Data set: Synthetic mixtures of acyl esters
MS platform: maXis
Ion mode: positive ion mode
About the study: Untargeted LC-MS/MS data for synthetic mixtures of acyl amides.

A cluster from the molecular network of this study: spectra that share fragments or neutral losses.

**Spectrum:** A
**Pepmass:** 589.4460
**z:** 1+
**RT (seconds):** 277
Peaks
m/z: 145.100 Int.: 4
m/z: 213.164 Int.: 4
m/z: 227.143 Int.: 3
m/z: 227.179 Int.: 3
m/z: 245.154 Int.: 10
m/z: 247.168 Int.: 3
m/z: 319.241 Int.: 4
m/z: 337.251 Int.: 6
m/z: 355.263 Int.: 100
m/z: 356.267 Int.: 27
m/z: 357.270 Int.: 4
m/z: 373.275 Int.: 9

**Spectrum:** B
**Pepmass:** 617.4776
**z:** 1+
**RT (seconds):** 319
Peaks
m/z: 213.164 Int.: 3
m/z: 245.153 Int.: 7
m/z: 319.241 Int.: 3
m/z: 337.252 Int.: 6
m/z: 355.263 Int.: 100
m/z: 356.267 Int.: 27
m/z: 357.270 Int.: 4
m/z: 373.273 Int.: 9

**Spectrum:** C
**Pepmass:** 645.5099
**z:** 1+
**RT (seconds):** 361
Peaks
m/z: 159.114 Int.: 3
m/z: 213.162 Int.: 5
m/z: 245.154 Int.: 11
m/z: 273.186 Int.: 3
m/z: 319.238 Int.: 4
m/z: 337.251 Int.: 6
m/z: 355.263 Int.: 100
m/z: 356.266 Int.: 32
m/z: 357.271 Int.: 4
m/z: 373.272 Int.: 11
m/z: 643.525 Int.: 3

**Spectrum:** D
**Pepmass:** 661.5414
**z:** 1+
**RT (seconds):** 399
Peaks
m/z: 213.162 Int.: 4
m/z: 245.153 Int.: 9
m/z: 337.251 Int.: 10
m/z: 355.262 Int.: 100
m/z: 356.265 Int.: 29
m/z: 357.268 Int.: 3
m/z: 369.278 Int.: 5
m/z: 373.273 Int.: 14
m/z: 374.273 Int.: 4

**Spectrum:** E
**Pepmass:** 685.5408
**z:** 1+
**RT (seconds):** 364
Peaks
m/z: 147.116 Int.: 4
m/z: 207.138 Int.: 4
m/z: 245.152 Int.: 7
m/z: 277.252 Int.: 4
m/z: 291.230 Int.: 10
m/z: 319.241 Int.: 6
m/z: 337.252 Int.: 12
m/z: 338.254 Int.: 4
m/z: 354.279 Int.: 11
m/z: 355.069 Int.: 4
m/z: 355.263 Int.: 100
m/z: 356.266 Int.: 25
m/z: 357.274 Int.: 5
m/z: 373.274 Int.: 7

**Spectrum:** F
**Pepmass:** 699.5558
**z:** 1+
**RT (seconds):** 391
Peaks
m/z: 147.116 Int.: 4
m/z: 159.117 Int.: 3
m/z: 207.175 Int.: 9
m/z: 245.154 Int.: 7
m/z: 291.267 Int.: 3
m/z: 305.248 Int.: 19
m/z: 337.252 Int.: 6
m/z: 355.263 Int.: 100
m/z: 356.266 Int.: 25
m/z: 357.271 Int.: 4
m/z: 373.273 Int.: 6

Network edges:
B = A +C2H4 (28.032)
D = A +C5H12 (72.095)
C = A +C4H8 (56.064)
F = A +C8H14 (110.110)
E = A +C7H12 (96.095)

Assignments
A: C36H60O6, seen as [M+H]+: *OC1CCC2(C)C(C1)CC(O)C1C2CC(O)C2(C)C(C(C)CCC(=O)O)CCC12 with * = one 12:1 acyl chain.
B: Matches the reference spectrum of *OC1CCC2(C)C(C1)CC(O)C1C2CC(O)C2(C)C(C(C)CCC(=O)O)CCC12 with * = one 14:1 acyl chain: C38H64O6, ion [M+H]+. Double-bond position and branching are not determined.
D: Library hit: cholic acid-C17:0; C41H72O6; [M+H]+; CCCCCCCCCCCCCCCCC(=O)OC1CCC2(C)C(C1)CC(O)C1C2CC(O)C2(C)C(C(C)CCC(=O)O)CCC12. Chain, branch and double-bond positions are not determined.
C: Ion C40H69O6+, likely [M+H]+ of C40H68O6; structure open.
F: [M+H]+ of *OC1CCC2(C)C(C1)CC(O)C1C2CC(O)C2(C)C(C(C)CCC(=O)O)CCC12 with * = one 20:2 acyl chain, C44H74O6; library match, given at the level the spectrum supports.
E: [M+H]+ of *OC1CCC2(C)C(C1)CC(O)C1C2CC(O)C2(C)C(C(C)CCC(=O)O)CCC12 with * = one 19:2 acyl chain, C43H72O6; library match, given at the level the spectrum supports.
